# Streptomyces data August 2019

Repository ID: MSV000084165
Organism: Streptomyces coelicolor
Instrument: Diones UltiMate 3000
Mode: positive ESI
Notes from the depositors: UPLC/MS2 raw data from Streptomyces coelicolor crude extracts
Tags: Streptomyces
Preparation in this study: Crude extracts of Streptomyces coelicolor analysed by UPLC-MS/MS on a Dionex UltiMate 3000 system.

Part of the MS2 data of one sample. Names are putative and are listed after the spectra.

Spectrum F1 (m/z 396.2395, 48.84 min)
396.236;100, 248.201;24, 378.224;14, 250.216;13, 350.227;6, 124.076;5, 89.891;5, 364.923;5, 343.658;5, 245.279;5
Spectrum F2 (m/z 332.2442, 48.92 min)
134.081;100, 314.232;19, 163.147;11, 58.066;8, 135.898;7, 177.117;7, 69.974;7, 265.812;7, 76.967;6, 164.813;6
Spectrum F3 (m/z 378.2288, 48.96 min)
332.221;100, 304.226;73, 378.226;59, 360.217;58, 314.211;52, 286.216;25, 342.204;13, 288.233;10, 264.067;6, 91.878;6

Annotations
F1 (396.2395): Composition C21H34NO6+; not identified further. Another ion of the same compound would help confirm this.
Fragment ions: 396.236 precursor; 378.224 C21H32NO5+ (H2O lost); 250.216 C16H28NO+ (C5H6O5 lost); 248.201 C16H26NO+ (C5H8O5 lost); 124.076 C7H10NO+
F2 (332.2442): Composition C17H34NO5+; not identified further.
Fragment ions: 314.232 C17H32NO4+ (H2O lost); 163.147 C12H19+ (C5H15NO5 lost); 134.081 C5H12NO3+ (C12H22O2 lost); 58.066 C3H8N+
F3 (378.2288): Likely formula C21H31NO5 ([M+H]+, ion C21H32NO5+).
Fragment ions: 378.226 precursor; 360.217 C21H30NO4+ (H2O lost); 342.204 C21H28NO3+ (2 H2O lost); 332.221 C20H30NO3+ (CH2O2 lost); 314.211 C20H28NO2+ (CH2O2 + H2O lost); 304.226 C19H30NO2+ (C2H2O3 lost); 288.233 C19H30NO+ (C2H2O4 lost); 286.216 C19H28NO+ (C2H4O4 lost)
